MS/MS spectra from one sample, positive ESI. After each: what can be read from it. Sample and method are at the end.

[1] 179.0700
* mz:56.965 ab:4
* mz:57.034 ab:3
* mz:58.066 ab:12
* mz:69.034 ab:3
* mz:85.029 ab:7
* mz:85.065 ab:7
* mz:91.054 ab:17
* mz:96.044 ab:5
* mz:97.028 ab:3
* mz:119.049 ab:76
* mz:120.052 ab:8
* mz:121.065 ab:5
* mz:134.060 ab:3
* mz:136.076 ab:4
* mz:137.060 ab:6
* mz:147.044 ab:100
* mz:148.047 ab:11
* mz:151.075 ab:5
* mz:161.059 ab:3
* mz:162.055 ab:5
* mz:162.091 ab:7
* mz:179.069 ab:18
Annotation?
The ion is C10H11O3+. Confidence 1.00. RT 0.4 min.
Candidates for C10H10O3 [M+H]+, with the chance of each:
  0.30 Methyl 4-hydroxycinnamate, COC(=O)C=Cc1ccc(O)cc1
  0.12 Coniferyl aldehyde, COc1cc(C=CC=O)ccc1O
  0.58 other
Peaks:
  85.029 C4H5O2+
  91.054 C7H7+
  119.049 C8H7O+
  121.065 C8H9O+
  147.044 C9H7O2+
  151.075 C9H11O2+
  179.069 C10H11O3+ (precursor)

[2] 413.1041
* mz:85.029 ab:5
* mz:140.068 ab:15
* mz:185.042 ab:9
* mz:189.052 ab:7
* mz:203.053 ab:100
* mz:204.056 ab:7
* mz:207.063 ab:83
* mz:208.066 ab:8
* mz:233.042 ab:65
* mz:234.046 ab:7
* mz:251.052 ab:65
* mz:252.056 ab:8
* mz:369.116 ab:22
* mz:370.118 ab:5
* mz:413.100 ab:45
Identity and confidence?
C16H22O11, [M+Na]+: Secologanoside 7-methyl ester or an isomer (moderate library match). C=CC1C(OC2OC(CO)C(O)C(O)C2O)OC=C(C(=O)O)C1CC(=O)O. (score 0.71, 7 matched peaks). RT 0.6 min.
Peaks:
  185.042 C6H10NaO5+
  189.052 C9H10NaO3+
  203.053 C6H12NaO6+
  207.063 C9H12NaO4+
  233.042 C10H10NaO5+
  251.052 C10H12NaO6+
  369.116 C15H22NaO9+

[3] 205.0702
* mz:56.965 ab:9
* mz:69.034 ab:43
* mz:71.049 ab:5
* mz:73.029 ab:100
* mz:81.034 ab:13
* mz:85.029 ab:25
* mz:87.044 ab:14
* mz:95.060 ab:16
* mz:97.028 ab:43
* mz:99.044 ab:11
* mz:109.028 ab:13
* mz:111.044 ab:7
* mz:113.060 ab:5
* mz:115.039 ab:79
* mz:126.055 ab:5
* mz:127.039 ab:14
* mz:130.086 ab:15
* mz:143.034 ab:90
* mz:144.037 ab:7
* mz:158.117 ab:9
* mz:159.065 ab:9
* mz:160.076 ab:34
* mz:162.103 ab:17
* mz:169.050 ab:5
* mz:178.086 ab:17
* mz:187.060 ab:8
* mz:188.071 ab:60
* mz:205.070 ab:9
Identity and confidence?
The ion is C8H13O6+. Confidence 0.99. RT 0.4 min.
Peaks:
  69.034 C4H5O+
  71.049 C4H7O+
  73.029 C3H5O2+
  81.034 C5H5O+
  85.029 C4H5O2+
  87.044 C4H7O2+
  97.028 C5H5O2+
  99.044 C5H7O2+
  109.028 C6H5O2+
  111.044 C6H7O2+
  113.060 C6H9O2+
  115.039 C5H7O3+
  127.039 C6H7O3+
  143.034 C6H7O4+
  159.065 C7H11O4+
  169.050 C8H9O4+
  187.060 C8H11O5+
  205.070 C8H13O6+ (precursor)

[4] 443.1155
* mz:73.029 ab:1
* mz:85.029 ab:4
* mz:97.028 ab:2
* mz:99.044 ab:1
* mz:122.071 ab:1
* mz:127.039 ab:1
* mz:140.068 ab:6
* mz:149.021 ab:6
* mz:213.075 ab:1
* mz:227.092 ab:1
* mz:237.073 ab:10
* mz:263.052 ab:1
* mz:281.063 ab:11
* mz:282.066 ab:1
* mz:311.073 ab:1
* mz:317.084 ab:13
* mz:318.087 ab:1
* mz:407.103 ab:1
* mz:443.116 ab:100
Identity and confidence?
Likely formula C17H24O12 ([M+Na]+, ion C17H24NaO12+). Confidence 0.99. RT 0.6 min.
Peaks:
  73.029 C3H5O2+
  85.029 C4H5O2+
  97.028 C5H5O2+
  99.044 C5H7O2+
  127.039 C6H7O3+
  149.021 C6H6NaO3+
  213.075 C10H13O5+
  227.092 C11H15O5+
  237.073 C10H14NaO5+
  263.052 C11H12NaO6+
  281.063 C11H14NaO7+
  311.073 C12H16NaO8+
  317.084 C11H18NaO9+
  443.116 C17H24NaO12+ (precursor)

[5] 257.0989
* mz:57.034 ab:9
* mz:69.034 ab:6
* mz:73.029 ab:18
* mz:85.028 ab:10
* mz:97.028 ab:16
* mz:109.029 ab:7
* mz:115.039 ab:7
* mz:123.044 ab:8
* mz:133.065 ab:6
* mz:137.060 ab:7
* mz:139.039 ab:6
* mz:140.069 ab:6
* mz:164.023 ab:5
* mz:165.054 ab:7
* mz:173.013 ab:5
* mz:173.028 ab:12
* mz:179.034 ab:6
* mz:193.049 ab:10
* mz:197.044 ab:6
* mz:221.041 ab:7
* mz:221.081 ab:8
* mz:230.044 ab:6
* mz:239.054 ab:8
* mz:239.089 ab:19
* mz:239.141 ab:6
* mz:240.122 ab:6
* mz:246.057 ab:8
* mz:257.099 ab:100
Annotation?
The ion is C10H18NaO6+. Another ion of the same compound would help confirm this. Confidence 0.95. RT 0.5 min.
Peaks:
  57.034 C3H5O+
  69.034 C4H5O+
  73.029 C3H5O2+
  85.028 C4H5O2+
  97.028 C5H5O2+
  109.029 C6H5O2+
  115.039 C5H7O3+
  123.044 C7H7O2+
  133.065 C9H9O+
  139.039 C7H7O3+
  165.054 C9H9O3+
  239.089 C10H16NaO5+
  257.099 C10H18NaO6+ (precursor)

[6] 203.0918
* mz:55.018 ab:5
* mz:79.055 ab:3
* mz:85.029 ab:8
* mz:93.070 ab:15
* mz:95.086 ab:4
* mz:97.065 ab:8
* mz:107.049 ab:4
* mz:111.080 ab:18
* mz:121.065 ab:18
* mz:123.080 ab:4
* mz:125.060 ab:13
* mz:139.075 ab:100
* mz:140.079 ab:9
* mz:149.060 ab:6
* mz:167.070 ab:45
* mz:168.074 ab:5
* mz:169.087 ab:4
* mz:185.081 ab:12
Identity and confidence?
The ion is C9H15O5+. Confidence 1.00. RT 0.7 min.
Peaks:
  55.018 C3H3O+
  85.029 C4H5O2+
  93.070 C7H9+
  97.065 C6H9O+
  111.080 C7H11O+
  121.065 C8H9O+
  123.080 C8H11O+
  125.060 C7H9O2+
  139.075 C8H11O2+
  149.060 C9H9O2+
  167.070 C9H11O3+
  185.081 C9H13O4+

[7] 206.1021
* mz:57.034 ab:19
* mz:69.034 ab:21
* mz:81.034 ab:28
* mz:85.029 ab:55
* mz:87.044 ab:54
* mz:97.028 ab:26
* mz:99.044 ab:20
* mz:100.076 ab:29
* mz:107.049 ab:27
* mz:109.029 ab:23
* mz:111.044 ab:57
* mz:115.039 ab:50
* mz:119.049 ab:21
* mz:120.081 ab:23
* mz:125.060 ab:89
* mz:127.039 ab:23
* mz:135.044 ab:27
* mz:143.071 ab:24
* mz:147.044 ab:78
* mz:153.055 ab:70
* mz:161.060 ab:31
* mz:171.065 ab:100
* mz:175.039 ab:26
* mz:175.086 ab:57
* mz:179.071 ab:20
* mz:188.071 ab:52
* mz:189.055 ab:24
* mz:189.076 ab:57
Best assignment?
The ion is C8H16NO5+. Confidence 0.99. RT 0.5 min.
Peaks:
  57.034 C3H5O+
  69.034 C4H5O+
  81.034 C5H5O+
  85.029 C4H5O2+
  87.044 C4H7O2+
  97.028 C5H5O2+
  99.044 C5H7O2+
  107.049 C7H7O+
  109.029 C6H5O2+
  111.044 C6H7O2+
  115.039 C5H7O3+
  125.060 C7H9O2+
  127.039 C6H7O3+
  135.044 C8H7O2+
  143.071 C7H11O3+
  153.055 C8H9O3+
  171.065 C8H11O4+
  189.076 C8H13O5+

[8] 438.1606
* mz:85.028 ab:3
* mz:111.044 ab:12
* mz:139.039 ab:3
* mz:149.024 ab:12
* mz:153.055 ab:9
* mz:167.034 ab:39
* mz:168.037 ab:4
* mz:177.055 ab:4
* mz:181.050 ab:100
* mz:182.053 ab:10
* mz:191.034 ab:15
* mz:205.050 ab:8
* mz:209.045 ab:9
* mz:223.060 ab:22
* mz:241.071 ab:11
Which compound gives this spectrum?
Likely formula C17H24O12 ([M+NH4]+, ion C17H28NO12+). Confidence 0.99. RT 0.6 min.
Candidates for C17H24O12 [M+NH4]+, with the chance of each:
  0.15 COC(=O)C1=COC(OC2OC(CO)C(O)C(O)C2O)C(=CCO)C1CC(=O)O
  0.11 COC(=O)C1=COC(OC2OC(CO)C(O)C(O)C2O)C(C2CO2)C1CC(=O)O
  0.05 COC(=O)C1=COC(OC2OC(CO)C(O)C(O)C2O)C(=CCO)C1C(=O)OC
  0.69 other
Peaks:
  111.044 C6H7O2+
  149.024 C8H5O3+
  153.055 C8H9O3+
  167.034 C8H7O4+
  181.050 C9H9O4+
  191.034 C10H7O4+
  205.050 C11H9O4+
  209.045 C10H9O5+
  223.060 C11H11O5+
  241.071 C11H13O6+

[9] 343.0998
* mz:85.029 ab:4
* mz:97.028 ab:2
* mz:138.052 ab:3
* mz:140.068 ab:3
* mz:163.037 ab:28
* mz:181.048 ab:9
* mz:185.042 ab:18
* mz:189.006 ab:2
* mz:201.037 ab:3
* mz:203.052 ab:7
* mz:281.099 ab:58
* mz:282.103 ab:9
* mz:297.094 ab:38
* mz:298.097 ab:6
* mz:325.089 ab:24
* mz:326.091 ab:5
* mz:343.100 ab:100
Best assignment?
Likely formula C13H20O9 ([M+Na]+, ion C13H20NaO9+). Confidence 0.99. RT 0.5 min.
Peaks:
  85.029 C4H5O2+
  163.037 C7H8NaO3+
  181.048 C7H10NaO4+
  185.042 C6H10NaO5+
  201.037 C6H10NaO6+
  203.052 C6H12NaO6+
  281.099 C12H18NaO6+
  297.094 C12H18NaO7+
  325.089 C13H18NaO8+
  343.100 C13H20NaO9+ (precursor)

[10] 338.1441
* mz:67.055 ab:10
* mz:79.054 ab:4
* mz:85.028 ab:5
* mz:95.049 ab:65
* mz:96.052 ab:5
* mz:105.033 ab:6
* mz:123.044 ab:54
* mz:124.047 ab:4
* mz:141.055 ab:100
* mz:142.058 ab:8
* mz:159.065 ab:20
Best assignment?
Likely formula C13H20O9 ([M+NH4]+, ion C13H24NO9+). Confidence 0.99. RT 0.5 min.
Peaks:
  67.055 C5H7+
  85.028 C4H5O2+
  95.049 C6H7O+
  105.033 C7H5O+
  123.044 C7H7O2+
  141.055 C7H9O3+
  159.065 C7H11O4+

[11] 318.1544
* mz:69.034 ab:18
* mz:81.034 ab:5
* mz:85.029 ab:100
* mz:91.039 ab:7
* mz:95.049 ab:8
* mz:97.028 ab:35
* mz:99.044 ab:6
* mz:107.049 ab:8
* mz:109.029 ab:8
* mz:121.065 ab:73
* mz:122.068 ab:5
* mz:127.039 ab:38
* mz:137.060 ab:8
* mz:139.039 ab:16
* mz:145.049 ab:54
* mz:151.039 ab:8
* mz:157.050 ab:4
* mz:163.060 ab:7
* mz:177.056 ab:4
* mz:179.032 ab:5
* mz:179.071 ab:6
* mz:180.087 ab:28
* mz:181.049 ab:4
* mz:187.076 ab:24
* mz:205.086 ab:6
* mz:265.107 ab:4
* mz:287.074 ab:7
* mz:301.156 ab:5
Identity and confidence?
The ion is C14H24NO7+. Confidence 1.00. RT 0.6 min.
Peaks:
  69.034 C4H5O+
  81.034 C5H5O+
  85.029 C4H5O2+
  91.039 C3H7O3+
  95.049 C6H7O+
  97.028 C5H5O2+
  99.044 C5H7O2+
  107.049 C7H7O+
  109.029 C6H5O2+
  121.065 C8H9O+
  127.039 C6H7O3+
  139.039 C7H7O3+
  145.049 C6H9O4+
  151.039 C8H7O3+
  163.060 C6H11O5+
  180.087 C6H14NO5+
  187.076 C12H11O2+
  205.086 C12H13O3+

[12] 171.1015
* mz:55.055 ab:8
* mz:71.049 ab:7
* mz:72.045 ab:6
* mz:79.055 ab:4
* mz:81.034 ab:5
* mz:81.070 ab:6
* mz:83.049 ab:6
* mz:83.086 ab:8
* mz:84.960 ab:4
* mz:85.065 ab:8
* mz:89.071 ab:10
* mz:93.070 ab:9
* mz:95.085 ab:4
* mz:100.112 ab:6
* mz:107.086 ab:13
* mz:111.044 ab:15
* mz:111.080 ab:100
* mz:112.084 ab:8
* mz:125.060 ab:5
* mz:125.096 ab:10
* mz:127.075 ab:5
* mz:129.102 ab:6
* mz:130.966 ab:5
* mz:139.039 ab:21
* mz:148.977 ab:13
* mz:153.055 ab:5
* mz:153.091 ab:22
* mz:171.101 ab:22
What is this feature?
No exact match. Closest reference: 6-[(2Z)-pent-2-en-1-yl]oxan-2-one, CCC=CCC1CCCC(=O)O1 ([M+H]+ 169.1223), shifted by +1.9793 (+O -CH2). Formula C9H14O3, [M+H]+. The scaffold is a hypothesis. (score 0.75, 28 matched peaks). RT 0.6 min.
Peaks:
  55.055 C4H7+
  71.049 C4H7O+
  79.055 C6H7+
  81.034 C5H5O+
  81.070 C6H9+
  83.049 C5H7O+
  83.086 C6H11+
  85.065 C5H9O+
  93.070 C7H9+
  95.085 C7H11+
  107.086 C8H11+
  111.044 C6H7O2+
  111.080 C7H11O+
  125.060 C7H9O2+
  125.096 C8H13O+
  127.075 C7H11O2+
  153.091 C9H13O2+
  171.101 C9H15O3+ (precursor)

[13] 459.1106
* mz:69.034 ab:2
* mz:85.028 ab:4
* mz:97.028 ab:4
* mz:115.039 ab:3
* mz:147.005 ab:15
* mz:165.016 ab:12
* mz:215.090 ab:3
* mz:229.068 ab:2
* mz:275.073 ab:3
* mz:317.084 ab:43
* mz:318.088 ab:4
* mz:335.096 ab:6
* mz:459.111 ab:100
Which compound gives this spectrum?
Likely formula C17H24O13 ([M+Na]+, ion C17H24NaO13+). Confidence 0.98. RT 0.4 min.
Peaks:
  69.034 C4H5O+
  85.028 C4H5O2+
  97.028 C5H5O2+
  115.039 C5H7O3+
  147.005 C6H4NaO3+
  165.016 C6H6NaO4+
  215.090 C8H16NaO5+
  229.068 C8H14NaO6+
  275.073 C9H16NaO8+
  317.084 C11H18NaO9+
  459.111 C17H24NaO13+ (precursor)

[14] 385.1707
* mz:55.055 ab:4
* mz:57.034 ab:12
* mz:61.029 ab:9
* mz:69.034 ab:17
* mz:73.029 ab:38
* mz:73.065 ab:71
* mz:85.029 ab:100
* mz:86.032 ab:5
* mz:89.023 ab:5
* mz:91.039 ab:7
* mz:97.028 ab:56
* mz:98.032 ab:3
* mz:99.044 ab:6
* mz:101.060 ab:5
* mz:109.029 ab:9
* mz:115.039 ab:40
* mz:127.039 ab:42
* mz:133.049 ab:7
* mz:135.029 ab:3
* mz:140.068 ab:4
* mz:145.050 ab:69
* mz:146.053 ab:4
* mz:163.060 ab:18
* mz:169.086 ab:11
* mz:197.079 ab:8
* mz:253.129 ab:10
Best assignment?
Likely formula C15H28O11 ([M+H]+, ion C15H29O11+). Confidence 0.98. RT 0.5 min.
Peaks:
  55.055 C4H7+
  57.034 C3H5O+
  61.029 C2H5O2+
  69.034 C4H5O+
  73.029 C3H5O2+
  73.065 C4H9O+
  85.029 C4H5O2+
  89.023 C3H5O3+
  91.039 C3H7O3+
  97.028 C5H5O2+
  99.044 C5H7O2+
  101.060 C5H9O2+
  109.029 C6H5O2+
  115.039 C5H7O3+
  127.039 C6H7O3+
  133.049 C5H9O4+
  145.050 C6H9O4+
  163.060 C6H11O5+
  169.086 C9H13O3+
  253.129 C10H21O7+

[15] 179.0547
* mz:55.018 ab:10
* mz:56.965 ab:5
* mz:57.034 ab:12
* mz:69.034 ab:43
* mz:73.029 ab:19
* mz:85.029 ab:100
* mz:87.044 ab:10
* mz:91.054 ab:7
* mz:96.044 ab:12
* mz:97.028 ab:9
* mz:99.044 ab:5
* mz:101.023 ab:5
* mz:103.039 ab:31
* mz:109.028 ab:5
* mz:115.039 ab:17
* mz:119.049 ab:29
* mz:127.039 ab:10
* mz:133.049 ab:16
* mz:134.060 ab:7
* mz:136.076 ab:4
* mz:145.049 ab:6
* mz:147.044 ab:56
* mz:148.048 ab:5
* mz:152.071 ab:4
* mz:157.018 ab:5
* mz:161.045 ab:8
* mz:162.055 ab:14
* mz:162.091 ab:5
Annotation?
The ion is C6H11O6+. Confidence 1.00. RT 0.4 min.
Peaks:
  55.018 C3H3O+
  57.034 C3H5O+
  69.034 C4H5O+
  73.029 C3H5O2+
  85.029 C4H5O2+
  87.044 C4H7O2+
  97.028 C5H5O2+
  99.044 C5H7O2+
  101.023 C4H5O3+
  103.039 C4H7O3+
  115.039 C5H7O3+
  133.049 C5H9O4+
  161.045 C6H9O5+

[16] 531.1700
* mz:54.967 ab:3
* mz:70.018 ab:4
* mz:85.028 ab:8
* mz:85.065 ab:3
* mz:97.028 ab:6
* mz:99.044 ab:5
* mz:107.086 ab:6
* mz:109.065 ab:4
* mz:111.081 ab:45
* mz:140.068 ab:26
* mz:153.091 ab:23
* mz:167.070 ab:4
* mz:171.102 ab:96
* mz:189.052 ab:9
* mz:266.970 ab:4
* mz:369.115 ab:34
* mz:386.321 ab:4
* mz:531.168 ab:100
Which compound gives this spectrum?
Likely formula C21H32O14 ([M+Na]+, ion C21H32NaO14+). Confidence 0.95. RT 0.6 min.
Peaks:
  85.028 C4H5O2+
  97.028 C5H5O2+
  99.044 C5H7O2+
  107.086 C8H11+
  109.065 C7H9O+
  111.081 C7H11O+
  153.091 C9H13O2+
  167.070 C9H11O3+
  171.102 C9H15O3+
  189.052 C9H10NaO3+
  369.115 C15H22NaO9+
  531.168 C21H32NaO14+ (precursor)

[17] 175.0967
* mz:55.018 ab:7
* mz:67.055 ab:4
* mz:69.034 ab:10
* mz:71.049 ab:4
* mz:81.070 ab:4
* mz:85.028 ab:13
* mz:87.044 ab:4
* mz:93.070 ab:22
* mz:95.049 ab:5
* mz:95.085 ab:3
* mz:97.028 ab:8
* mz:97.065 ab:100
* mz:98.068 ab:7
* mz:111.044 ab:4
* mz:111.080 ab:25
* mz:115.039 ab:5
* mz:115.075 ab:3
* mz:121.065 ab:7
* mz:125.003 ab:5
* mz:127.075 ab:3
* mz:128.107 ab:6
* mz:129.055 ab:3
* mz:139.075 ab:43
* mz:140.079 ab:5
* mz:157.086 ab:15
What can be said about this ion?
Likely formula C8H14O4 ([M+H]+, ion C8H15O4+). Confidence 0.80. RT 0.5 min.
Peaks:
  55.018 C3H3O+
  69.034 C4H5O+
  85.028 C4H5O2+
  87.044 C4H7O2+
  93.070 C7H9+
  95.049 C6H7O+
  97.028 C5H5O2+
  97.065 C6H9O+
  111.080 C7H11O+
  115.039 C5H7O3+
  121.065 C8H9O+
  139.075 C8H11O2+
  157.086 C8H13O3+

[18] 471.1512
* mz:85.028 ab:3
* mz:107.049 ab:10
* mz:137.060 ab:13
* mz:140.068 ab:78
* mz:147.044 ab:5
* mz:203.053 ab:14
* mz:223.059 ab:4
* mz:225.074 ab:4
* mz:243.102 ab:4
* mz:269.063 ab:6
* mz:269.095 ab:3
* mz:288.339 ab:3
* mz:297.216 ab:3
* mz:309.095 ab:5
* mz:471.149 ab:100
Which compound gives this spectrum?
No annotation. RT 0.6 min.

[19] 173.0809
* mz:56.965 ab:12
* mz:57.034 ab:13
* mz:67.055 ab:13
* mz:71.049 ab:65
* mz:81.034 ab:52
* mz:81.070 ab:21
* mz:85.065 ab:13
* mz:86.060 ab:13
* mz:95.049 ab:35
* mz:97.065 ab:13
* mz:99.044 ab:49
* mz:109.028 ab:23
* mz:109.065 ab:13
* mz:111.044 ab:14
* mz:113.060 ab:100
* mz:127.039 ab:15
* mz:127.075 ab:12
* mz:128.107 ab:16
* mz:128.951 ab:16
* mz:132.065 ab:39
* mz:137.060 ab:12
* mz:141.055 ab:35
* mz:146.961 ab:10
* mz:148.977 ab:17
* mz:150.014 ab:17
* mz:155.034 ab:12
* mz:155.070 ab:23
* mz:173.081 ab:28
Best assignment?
The ion is C8H13O4+. Confidence 1.00. RT 0.5 min.
Peaks:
  57.034 C3H5O+
  67.055 C5H7+
  71.049 C4H7O+
  81.034 C5H5O+
  81.070 C6H9+
  85.065 C5H9O+
  95.049 C6H7O+
  97.065 C6H9O+
  99.044 C5H7O2+
  109.028 C6H5O2+
  109.065 C7H9O+
  111.044 C6H7O2+
  113.060 C6H9O2+
  127.039 C6H7O3+
  127.075 C7H11O2+
  141.055 C7H9O3+
  155.070 C8H11O3+
  173.081 C8H13O4+ (precursor)

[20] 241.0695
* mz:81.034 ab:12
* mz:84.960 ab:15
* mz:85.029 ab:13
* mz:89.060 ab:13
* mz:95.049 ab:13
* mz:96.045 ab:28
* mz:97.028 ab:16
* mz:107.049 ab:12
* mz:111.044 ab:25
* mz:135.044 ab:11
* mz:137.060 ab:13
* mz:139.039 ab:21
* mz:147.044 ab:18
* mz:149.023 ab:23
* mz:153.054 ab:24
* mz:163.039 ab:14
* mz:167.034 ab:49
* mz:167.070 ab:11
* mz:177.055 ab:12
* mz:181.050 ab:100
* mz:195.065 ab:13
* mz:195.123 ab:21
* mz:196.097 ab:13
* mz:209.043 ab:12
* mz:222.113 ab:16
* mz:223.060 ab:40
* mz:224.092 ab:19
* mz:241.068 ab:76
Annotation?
The ion is C9H14NaO6+. Another ion of the same compound would help confirm this. Confidence 0.91. RT 0.5 min.
Peaks:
  81.034 C5H5O+
  85.029 C4H5O2+
  89.060 C4H9O2+
  95.049 C6H7O+
  97.028 C5H5O2+
  107.049 C7H7O+
  111.044 C6H7O2+
  135.044 C8H7O2+
  139.039 C7H7O3+
  147.044 C9H7O2+
  149.023 C8H5O3+
  153.054 C8H9O3+
  163.039 C9H7O3+
  167.034 C8H7O4+
  167.070 C9H11O3+
  181.050 C9H9O4+
  209.043 C8H10NaO5+
  241.068 C9H14NaO6+ (precursor)

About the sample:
Sample origin: Mus musculus
Acquired on: Q Exactive
Study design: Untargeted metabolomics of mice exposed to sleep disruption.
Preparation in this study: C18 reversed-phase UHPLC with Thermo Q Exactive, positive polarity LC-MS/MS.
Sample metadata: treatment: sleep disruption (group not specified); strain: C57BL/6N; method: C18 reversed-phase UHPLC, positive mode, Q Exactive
Title: ONR MouseStudy
Tags: Sleep disruption
Accession: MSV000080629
